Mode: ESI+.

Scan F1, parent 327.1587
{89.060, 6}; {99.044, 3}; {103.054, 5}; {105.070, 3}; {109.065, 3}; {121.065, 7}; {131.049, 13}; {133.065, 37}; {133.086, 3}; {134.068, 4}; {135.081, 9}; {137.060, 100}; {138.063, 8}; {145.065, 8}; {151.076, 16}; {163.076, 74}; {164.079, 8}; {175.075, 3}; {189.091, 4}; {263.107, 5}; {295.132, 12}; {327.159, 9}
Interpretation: The ion is C20H23O4+. Eluted at 131 s.

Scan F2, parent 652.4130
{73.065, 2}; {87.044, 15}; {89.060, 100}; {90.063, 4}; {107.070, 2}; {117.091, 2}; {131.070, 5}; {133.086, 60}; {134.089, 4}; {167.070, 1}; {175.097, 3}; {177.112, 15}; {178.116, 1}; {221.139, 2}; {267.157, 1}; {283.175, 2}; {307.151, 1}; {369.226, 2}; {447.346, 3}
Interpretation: Peaks explained: 177.112 C8H17O4+, 175.097 C8H15O4+, 133.086 C6H13O3+, 131.070 C6H11O3+, 89.060 C4H9O2+, 87.044 C4H7O2+. Formula C28H58O15, ion [M+NH4]+. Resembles HO-PEG14-OH (OCCOCCOCCOCCOCCOCCOCCOCCOCCOCCOCCOCCOCCOCCO) but not peak for peak; possibly an isomer. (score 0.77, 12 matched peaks). Eluted at 131 s.

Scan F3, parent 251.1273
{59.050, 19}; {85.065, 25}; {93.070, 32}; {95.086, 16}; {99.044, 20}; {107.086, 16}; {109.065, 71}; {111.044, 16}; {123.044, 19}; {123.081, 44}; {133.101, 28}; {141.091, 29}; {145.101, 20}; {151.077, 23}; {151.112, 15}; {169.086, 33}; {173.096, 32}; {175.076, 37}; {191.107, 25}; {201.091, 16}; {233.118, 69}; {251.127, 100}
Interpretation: Peaks explained: 233.118 C14H17O3+, 123.081 C8H11O+, 109.065 C7H9O+. The ion is C14H19O4+. Eluted at 132 s.

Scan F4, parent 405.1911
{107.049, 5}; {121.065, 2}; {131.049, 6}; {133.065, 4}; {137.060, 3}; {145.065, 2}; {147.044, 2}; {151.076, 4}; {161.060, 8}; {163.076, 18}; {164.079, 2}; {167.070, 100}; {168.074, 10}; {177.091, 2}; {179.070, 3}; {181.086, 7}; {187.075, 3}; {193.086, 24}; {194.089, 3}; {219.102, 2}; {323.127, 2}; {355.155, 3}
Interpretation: The ion is C22H29O7+. Eluted at 132 s.

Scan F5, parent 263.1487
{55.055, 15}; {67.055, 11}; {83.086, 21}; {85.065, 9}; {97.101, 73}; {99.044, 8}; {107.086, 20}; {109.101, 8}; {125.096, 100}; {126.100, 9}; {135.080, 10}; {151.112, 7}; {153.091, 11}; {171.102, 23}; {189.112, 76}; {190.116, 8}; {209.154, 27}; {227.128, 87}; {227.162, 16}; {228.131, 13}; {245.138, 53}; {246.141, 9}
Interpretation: Peaks explained: 227.128 C12H19O4+, 189.112 C9H17O4+, 125.096 C8H13O+. Level 3: C12H22O6 | [M+H]+ | MG 9:1;O2 or isomer. Eluted at 133 s.

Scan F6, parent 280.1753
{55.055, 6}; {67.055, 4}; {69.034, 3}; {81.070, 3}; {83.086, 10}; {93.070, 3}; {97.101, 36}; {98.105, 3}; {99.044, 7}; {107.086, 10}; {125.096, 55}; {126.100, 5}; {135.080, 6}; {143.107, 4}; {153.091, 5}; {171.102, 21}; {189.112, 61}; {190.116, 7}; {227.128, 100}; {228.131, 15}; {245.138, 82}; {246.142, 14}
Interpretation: Likely formula C12H22O6 ([M+NH4]+, ion C12H26NO6+). Eluted at 134 s.

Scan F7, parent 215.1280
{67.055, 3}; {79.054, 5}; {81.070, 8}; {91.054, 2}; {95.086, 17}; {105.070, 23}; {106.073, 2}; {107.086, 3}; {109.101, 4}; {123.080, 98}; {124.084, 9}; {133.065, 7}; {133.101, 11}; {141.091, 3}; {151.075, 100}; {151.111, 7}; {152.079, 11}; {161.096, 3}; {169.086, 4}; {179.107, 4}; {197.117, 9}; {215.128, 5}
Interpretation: The ion is C11H19O4+. Eluted at 135 s.

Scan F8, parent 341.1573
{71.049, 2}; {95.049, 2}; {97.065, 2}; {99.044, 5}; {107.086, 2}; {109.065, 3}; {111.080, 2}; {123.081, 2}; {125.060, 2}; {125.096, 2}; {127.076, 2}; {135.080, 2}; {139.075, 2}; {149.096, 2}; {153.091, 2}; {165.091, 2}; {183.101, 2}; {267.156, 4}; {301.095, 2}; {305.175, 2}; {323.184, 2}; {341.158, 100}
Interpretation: The ion is C15H26NaO7+. Another ion of the same compound would help confirm this. Eluted at 136 s.

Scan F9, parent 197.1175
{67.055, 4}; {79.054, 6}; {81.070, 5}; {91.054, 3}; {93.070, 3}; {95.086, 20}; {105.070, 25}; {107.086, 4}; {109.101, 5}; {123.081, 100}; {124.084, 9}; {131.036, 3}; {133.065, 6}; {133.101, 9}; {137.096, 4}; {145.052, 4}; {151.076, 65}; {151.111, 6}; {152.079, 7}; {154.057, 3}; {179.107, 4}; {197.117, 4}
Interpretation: The ion is C11H17O3+. Eluted at 136 s.

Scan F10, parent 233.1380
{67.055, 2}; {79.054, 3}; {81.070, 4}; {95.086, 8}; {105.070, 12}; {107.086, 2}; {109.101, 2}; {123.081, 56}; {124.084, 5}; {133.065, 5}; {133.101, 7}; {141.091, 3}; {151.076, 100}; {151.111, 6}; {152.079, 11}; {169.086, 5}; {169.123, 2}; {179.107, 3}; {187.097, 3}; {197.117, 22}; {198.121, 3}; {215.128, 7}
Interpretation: Fragment formulas: 197.117 C11H17O3+, 151.076 C9H11O2+, 123.081 C8H11O+, 105.070 C8H9+. Likely formula C11H20O5 ([M+H]+, ion C11H21O5+). Eluted at 137 s.

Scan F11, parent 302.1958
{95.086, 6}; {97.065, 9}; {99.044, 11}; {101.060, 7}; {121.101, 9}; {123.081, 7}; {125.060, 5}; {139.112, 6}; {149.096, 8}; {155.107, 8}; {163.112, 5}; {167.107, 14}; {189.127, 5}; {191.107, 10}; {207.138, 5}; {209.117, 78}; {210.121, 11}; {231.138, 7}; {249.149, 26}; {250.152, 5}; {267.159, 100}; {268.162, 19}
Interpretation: Likely formula C15H24O5 ([M+NH4]+, ion C15H28NO5+). Eluted at 137 s.

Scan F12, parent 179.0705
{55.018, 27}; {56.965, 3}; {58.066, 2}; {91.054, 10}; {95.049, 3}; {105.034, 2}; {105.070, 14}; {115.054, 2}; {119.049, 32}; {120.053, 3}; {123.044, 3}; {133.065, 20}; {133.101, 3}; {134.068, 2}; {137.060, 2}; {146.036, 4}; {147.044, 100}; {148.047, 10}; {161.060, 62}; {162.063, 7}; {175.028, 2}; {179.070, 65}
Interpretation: Level 2: Coniferyl aldehyde | C10H10O3 | [M+H]+ | COc1cc(C=CC=O)ccc1O. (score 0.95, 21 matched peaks). Eluted at 138 s.

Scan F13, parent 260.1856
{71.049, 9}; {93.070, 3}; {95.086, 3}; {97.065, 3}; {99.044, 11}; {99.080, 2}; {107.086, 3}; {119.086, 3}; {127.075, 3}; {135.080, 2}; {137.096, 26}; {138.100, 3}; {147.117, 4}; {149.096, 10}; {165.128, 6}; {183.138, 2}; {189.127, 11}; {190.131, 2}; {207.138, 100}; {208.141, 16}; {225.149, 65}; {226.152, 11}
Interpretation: Likely formula C13H22O4 ([M+NH4]+, ion C13H26NO4+). Eluted at 138 s.

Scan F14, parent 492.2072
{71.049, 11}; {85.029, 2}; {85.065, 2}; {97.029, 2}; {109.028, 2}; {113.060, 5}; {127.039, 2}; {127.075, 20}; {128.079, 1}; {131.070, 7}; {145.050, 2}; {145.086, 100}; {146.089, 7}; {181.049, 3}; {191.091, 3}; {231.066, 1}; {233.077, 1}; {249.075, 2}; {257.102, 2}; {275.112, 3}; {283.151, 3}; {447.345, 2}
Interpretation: Likely formula C21H30O12 ([M+NH4]+, ion C21H34NO12+). Eluted at 138 s.

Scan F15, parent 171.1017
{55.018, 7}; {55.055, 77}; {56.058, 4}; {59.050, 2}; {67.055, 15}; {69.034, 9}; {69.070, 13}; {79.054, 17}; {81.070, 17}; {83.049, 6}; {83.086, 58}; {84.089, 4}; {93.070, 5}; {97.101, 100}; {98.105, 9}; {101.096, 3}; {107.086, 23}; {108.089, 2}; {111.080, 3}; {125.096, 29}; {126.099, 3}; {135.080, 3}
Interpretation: The ion is C9H15O3+. Eluted at 139 s.

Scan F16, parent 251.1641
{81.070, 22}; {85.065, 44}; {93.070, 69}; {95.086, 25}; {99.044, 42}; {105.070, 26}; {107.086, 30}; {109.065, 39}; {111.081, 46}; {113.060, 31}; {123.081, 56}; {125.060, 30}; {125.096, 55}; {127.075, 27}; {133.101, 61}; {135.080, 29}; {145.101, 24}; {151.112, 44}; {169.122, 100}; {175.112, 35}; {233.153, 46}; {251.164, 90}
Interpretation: Fragment formulas: 169.122 C10H17O2+, 133.101 C10H13+, 123.081 C8H11O+, 93.070 C7H9+. The ion is C15H23O3+. Eluted at 139 s.

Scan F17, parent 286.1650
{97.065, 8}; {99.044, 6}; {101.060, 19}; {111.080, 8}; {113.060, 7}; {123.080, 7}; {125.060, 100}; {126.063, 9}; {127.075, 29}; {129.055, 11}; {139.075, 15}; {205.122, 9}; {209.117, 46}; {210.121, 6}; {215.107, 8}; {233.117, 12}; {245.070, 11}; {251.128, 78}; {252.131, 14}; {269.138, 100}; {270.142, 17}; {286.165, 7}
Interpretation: Likely formula C14H20O5 ([M+NH4]+, ion C14H24NO5+). Eluted at 139 s.
Candidates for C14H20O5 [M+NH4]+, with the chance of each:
- CC1(C2CCC(C3(C)CCC(=O)O3)O2)CCC(=O)O1, p=0.47
- other, p=0.53

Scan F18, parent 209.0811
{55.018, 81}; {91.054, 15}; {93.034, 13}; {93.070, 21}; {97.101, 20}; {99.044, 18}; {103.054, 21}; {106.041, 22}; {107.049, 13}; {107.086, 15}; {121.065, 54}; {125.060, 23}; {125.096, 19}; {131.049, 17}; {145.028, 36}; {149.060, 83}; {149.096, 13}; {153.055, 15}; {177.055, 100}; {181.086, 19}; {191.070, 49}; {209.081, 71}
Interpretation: Fragment formulas: 177.055 C10H9O3+, 149.060 C9H9O2+, 55.018 C3H3O+. The ion is C11H13O4+. Eluted at 140 s.

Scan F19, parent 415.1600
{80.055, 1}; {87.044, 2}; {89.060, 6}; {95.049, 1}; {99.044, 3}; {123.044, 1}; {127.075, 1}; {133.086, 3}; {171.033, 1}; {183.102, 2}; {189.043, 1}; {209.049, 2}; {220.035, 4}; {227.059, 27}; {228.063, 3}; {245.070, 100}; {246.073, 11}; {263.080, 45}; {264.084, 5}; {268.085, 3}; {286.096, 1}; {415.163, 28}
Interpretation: Unassigned. Eluted at 140 s.

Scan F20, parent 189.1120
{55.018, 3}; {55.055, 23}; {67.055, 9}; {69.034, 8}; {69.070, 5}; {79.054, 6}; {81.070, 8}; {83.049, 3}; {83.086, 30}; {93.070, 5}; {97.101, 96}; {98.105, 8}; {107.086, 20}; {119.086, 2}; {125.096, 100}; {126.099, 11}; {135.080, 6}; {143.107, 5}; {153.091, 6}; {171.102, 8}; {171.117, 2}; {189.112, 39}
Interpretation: Azelaic acid, C9H16O4, [M+H]+, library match (level 2). SMILES O=C(O)CCCCCCCC(=O)O Shorthand FA 9:1;O2. Isomers are not excluded. Eluted at 140 s.

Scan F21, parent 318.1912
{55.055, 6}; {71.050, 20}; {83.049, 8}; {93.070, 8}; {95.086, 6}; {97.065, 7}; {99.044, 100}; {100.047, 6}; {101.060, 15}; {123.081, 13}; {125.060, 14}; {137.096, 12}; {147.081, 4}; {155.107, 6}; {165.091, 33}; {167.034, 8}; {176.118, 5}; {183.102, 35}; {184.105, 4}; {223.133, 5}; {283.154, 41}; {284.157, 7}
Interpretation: Likely formula C15H24O6 ([M+NH4]+, ion C15H28NO6+). Eluted at 141 s.

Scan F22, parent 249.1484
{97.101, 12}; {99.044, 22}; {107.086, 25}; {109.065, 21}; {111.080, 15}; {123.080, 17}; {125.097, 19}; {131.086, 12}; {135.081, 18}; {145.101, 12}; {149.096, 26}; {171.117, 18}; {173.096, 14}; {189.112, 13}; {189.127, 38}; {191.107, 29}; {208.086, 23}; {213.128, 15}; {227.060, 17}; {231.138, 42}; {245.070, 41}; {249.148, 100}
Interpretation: The ion is C15H21O3+. Eluted at 141 s.

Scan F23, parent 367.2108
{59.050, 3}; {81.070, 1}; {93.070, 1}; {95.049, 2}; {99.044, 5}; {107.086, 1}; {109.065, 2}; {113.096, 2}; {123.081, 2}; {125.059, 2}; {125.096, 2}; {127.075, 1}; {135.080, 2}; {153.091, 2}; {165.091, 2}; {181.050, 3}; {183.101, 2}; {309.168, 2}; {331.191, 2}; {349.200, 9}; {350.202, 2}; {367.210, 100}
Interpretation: Peaks explained: 349.200 C20H29O5+, 99.044 C5H7O2+. Best ion formula, uncertain: C20H31O6+. Eluted at 142 s.

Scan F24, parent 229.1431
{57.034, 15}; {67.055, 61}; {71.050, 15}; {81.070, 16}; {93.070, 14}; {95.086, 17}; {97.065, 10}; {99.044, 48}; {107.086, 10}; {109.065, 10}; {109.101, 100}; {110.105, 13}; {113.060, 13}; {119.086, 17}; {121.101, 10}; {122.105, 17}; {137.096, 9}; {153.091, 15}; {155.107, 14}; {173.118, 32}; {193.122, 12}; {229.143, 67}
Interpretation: Likely formula C12H20O4 ([M+H]+, ion C12H21O4+). Eluted at 142 s.

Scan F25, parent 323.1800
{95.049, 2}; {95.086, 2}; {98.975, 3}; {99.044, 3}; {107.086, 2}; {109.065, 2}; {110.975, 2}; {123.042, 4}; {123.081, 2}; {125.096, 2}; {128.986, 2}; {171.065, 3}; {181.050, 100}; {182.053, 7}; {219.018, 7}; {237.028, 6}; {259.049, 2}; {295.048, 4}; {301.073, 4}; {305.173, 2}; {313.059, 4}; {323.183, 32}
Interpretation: No annotation. Eluted at 143 s.

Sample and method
Source: Homo sapiens
Mass spectrometer: Q Exactive
Method: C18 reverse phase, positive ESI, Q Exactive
Material: oral cavity swab
Extract: ethanol-water (9:1)
Time: day 1
MassIVE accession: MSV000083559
